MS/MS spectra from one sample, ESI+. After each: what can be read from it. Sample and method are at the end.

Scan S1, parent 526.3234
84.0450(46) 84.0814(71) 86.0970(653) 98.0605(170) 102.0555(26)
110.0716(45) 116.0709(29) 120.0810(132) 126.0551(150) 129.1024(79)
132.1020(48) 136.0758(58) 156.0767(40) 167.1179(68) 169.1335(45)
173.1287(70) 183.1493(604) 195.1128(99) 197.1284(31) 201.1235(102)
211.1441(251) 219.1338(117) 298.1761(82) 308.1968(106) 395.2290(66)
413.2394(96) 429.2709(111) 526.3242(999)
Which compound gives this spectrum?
Ion C25H44N5O7+, likely [M+H]+ of C25H43N5O7; structure open. Class: Polypeptides. Estimated probability 1.00. Retention 275 s.

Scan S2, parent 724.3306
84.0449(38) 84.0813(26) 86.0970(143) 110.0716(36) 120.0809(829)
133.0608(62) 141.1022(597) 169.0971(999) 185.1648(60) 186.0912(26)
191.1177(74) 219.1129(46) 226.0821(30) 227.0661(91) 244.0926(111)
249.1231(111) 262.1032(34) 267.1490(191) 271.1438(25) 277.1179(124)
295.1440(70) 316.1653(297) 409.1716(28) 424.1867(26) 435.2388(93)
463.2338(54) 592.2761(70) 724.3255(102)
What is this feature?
Ion C35H46N7O10+, likely [M+H]+ of C35H45N7O10; structure open. Class: Peptidomimetics. Estimated probability 0.99. Retention 271 s.
Chance of each structure for C35H45N7O10 [M+H]+: CC(NC(=O)C1CCCN1)C(=O)NC(Cc1ccccc1)C(=O)NC(Cc1ccccc1)C(=O)NC(CCC(=O)O)C(=O)NC(CC(N)=O)C(=O)O (in silico): 0.21; not listed: 0.79

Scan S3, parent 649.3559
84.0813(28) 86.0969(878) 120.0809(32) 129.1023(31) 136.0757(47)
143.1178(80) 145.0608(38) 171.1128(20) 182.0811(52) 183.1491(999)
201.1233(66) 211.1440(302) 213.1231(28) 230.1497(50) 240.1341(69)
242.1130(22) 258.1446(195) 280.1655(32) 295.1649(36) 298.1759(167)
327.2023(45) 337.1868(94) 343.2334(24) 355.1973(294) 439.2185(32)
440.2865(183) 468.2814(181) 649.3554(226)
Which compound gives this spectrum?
Assigned ions: 183.1491 C10H19N2O+, 86.0969 C5H12N+. Ion C31H49N6O9+, likely [M+H]+ of C31H48N6O9; structure open. Class: Polypeptides. Estimated probability 0.96. Retention 257 s.

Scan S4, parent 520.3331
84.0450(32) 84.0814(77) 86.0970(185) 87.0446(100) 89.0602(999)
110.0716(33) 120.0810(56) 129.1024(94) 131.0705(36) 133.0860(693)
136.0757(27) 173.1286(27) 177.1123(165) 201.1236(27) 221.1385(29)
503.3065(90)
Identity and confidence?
Ion formula C22H50NO12+; adduct and structure open. Class: Organooxygen compounds. Estimated probability 0.98. Retention 254 s.

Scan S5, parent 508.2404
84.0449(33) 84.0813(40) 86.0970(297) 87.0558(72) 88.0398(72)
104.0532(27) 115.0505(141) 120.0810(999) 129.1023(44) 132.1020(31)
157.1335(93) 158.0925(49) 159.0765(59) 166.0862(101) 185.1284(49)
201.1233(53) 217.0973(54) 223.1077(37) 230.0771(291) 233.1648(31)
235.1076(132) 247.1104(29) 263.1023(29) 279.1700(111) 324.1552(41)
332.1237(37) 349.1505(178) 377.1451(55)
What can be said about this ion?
Ion C23H34N5O8+, likely [M+H]+ of C23H33N5O8; structure open. Class: Polypeptides. Estimated probability 0.99. Retention 257 s.

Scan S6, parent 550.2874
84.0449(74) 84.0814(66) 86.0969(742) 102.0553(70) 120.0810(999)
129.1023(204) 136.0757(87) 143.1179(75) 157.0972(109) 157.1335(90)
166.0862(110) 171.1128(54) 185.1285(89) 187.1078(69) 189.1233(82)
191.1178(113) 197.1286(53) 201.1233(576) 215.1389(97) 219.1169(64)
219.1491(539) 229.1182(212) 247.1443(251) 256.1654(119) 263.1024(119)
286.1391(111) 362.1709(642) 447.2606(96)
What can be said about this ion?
Fragments: 362.1709 C18H24N3O5+, 247.1443 C14H19N2O2+, 229.1182 C10H17N2O4+, 219.1491 C13H19N2O+, 201.1233 C9H17N2O3+, 86.0969 C5H12N+. Ion C26H40N5O8+, likely [M+H]+ of C26H39N5O8; structure open. Class: Polypeptides. Estimated probability 0.94. Retention 273 s.

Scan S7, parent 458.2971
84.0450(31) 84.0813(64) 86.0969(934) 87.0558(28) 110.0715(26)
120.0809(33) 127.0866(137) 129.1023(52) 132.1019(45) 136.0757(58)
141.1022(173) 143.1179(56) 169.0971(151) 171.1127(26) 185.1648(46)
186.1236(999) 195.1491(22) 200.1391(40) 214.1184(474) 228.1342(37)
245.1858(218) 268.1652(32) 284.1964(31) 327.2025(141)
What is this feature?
Ion C21H40N5O6+, likely [M+H]+ of C21H39N5O6; structure open. Estimated probability 0.97. Retention 262 s.

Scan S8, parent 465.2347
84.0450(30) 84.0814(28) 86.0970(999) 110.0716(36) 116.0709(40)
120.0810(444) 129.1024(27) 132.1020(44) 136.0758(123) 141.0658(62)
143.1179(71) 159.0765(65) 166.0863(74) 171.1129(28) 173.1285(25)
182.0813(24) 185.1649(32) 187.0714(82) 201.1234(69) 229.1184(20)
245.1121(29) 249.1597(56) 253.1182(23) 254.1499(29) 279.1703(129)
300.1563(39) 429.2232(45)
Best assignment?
Peaks explained: 279.1703 C15H23N2O3+, 187.0714 C7H11N2O4+, 166.0863 C9H12NO2+, 143.1179 C7H15N2O+, 136.0758 C8H10NO+, 86.0970 C5H12N+. Ion C22H33N4O7+, likely [M+H]+ of C22H32N4O7; structure open. Class: Polypeptides. Estimated probability 0.96. Retention 280 s.

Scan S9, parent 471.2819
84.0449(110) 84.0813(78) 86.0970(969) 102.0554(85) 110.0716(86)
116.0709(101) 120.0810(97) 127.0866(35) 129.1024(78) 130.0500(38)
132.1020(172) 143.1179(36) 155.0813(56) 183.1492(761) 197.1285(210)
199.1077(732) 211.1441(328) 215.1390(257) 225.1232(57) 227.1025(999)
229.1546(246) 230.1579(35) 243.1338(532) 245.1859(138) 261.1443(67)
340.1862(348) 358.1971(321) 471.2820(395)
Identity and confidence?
Ion C22H39N4O7+, likely [M+H]+ of C22H38N4O7; structure open. Estimated probability 0.96. Retention 268 s.

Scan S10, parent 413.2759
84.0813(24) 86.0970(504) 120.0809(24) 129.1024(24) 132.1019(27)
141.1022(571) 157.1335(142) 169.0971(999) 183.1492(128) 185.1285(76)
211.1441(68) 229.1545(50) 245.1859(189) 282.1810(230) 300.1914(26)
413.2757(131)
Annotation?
Ion C20H37N4O5+, likely [M+H]+ of C20H36N4O5; structure open. Class: Polypeptides. Estimated probability 0.99. Retention 255 s.

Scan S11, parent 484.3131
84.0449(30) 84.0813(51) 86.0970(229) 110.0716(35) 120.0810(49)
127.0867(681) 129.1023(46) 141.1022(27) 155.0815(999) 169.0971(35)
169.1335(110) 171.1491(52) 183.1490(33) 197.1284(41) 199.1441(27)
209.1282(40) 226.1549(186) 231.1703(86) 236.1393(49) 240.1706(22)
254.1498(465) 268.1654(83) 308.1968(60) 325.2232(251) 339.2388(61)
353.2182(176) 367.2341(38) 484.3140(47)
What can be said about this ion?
Peaks explained: 325.2232 C16H29N4O3+, 254.1498 C12H20N3O3+, 226.1549 C11H20N3O2+, 155.0815 C7H11N2O2+, 127.0867 C6H11N2O+, 86.0970 C5H12N+. Ion C23H42N5O6+, likely [M+H]+ of C23H41N5O6; structure open. Class: Polypeptides. Estimated probability 0.98. Retention 260 s.
Chance of each structure for C23H41N5O6 [M+H]+: CCC(C)C(NC(=O)C(NC(=O)C(NC(=O)C1CCCN1C(=O)CN)C(C)C)C(C)C)C(=O)O (in silico): 0.07; CC(C)CC(NC(=O)C(NC(=O)C(NC(=O)C1CCCN1C(=O)CN)C(C)C)C(C)C)C(=O)O (in silico): 0.05; not listed: 0.88

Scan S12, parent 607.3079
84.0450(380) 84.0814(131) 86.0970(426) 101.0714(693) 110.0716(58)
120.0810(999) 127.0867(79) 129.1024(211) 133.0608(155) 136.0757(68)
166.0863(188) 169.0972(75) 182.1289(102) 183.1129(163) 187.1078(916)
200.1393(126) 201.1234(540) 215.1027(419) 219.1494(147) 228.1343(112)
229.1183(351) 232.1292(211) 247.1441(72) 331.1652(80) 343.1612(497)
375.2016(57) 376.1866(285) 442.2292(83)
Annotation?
Ion C28H43N6O9+, likely [M+H]+ of C28H42N6O9; structure open. Class: Carboxylic acids and derivatives. Estimated probability 1.00. Retention 270 s.

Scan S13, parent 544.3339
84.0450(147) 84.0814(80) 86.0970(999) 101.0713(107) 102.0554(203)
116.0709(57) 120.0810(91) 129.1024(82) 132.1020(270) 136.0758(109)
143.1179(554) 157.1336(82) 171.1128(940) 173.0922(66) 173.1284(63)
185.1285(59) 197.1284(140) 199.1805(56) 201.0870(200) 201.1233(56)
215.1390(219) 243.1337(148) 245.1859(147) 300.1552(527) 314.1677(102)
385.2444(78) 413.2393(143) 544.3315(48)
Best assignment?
Assigned ions: 300.1552 C13H22N3O5+, 215.1390 C10H19N2O3+, 171.1128 C8H15N2O2+, 143.1179 C7H15N2O+, 132.1020 C6H14NO2+, 86.0970 C5H12N+. Ion C25H46N5O8+, likely [M+H]+ of C25H45N5O8; structure open. Estimated probability 0.98. Retention 278 s.

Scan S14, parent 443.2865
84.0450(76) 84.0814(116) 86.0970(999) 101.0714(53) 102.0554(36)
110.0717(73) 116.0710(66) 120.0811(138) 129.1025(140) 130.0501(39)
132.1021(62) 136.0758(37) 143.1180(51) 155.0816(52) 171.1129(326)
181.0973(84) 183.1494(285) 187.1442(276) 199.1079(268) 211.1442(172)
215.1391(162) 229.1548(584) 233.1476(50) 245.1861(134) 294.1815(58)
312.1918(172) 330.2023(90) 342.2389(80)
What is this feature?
Main product ions: 229.1548 C11H21N2O3+, 199.1079 C9H15N2O3+, 187.1442 C9H19N2O2+, 183.1494 C10H19N2O+, 171.1129 C8H15N2O2+, 86.0970 C5H12N+. Ion C21H39N4O6+, likely [M+H]+ of C21H38N4O6; structure open. Estimated probability 0.98. Retention 265 s.

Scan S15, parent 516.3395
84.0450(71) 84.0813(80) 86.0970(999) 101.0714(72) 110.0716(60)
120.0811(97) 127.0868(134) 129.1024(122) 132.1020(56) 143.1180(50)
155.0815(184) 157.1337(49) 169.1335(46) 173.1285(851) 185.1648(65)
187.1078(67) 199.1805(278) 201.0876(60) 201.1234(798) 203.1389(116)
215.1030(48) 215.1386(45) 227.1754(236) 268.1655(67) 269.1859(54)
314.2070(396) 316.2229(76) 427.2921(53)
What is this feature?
Ion C24H46N5O7+, likely [M+H]+ of C24H45N5O7; structure open. Class: Carboxylic acids and derivatives. Estimated probability 0.98. Retention 263 s.

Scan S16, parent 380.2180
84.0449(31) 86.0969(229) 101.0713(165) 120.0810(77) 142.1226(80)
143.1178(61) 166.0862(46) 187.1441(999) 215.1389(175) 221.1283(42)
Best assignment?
Fragments: 215.1389 C10H19N2O3+, 187.1441 C9H19N2O2+, 86.0969 C5H12N+. Ion C19H30N3O5+, likely [M+H]+ of C19H29N3O5; structure open. Class: Polypeptides. Estimated probability 0.99. Retention 255 s.
Chance of each structure for C19H29N3O5 [M+H]+: Thr-Ile-Phe, CCC(C)C(NC(=O)C(N)C(C)O)C(=O)NC(Cc1ccccc1)C(=O)O: 0.44; Thr-Leu-Phe, CC(C)CC(NC(=O)C(N)C(C)O)C(=O)NC(Cc1ccccc1)C(=O)O: 0.07; not listed: 0.49

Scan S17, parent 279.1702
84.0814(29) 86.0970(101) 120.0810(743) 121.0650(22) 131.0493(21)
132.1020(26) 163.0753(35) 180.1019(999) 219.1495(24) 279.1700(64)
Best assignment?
Assigned ions: 180.1019 C10H14NO2+, 86.0970 C5H12N+. Ion C15H23N2O3+, likely [M+H]+ of C15H22N2O3; structure open. Class: Carboxylic acids and derivatives. Estimated probability 0.97. Retention 269 s.
Chance of each structure for C15H22N2O3 [M+H]+: COC(=O)C(Cc1ccccc1)NC(=O)C(N)C(C)C: 0.19; not listed: 0.81

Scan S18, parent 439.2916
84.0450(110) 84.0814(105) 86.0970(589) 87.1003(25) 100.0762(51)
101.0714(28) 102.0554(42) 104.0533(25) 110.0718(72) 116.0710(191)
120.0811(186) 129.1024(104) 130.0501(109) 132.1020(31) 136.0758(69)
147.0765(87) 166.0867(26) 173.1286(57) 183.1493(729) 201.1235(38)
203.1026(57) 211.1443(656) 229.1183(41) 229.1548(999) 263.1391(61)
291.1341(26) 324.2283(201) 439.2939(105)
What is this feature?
Peaks explained: 324.2283 C17H30N3O3+, 229.1548 C11H21N2O3+, 211.1443 C11H19N2O2+, 183.1493 C10H19N2O+, 116.0710 C5H10NO2+, 86.0970 C5H12N+. Ion C22H39N4O5+, likely [M+H]+ of C22H38N4O5; structure open. Class: Polypeptides. Estimated probability 0.95. Retention 282 s.
Chance of each structure for C22H38N4O5 [M+H]+: CC(C)CC(N)C(=O)N1CCCC1C(=O)NC(CC(C)C)C(=O)N1CCCC1C(=O)O (in silico): 0.07; CCC(C)C(N)C(=O)N1CCCC1C(=O)NC(CC(C)C)C(=O)N1CCCC1C(=O)O (in silico): 0.04; CCC(C)C(NC(=O)C1CCCN1C(=O)C(N)CC(C)C)C(=O)N1CCCC1C(=O)O (in silico): 0.03; not listed: 0.86

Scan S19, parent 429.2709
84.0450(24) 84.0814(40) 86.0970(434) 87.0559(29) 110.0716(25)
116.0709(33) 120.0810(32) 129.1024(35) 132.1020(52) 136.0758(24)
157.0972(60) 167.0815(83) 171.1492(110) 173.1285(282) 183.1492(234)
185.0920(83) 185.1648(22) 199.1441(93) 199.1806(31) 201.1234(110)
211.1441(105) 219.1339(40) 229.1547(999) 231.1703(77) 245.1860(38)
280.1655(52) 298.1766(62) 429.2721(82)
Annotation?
Ion C20H37N4O6+, likely [M+H]+ of C20H36N4O6; structure open. Estimated probability 0.95. Retention 265 s.

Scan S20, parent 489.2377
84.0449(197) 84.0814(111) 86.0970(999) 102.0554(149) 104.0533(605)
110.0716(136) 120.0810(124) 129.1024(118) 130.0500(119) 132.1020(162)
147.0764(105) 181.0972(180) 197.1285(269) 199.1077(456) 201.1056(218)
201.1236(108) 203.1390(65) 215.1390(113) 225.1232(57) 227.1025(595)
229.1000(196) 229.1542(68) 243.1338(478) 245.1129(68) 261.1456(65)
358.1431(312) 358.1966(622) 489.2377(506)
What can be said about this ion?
Ion C21H37N4O7S+, likely [M+H]+ of C21H36N4O7S; structure open. Estimated probability 0.99. Retention 262 s.

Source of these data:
Species named by the depositors: Lingulodinium
Mass spectrometer: Q Exactive
Preparation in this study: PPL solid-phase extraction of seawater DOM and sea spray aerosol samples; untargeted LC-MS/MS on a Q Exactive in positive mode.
Method: positive mode
Material: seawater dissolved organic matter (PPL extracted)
Setting: coastal pier, red tide bloom
Dataset: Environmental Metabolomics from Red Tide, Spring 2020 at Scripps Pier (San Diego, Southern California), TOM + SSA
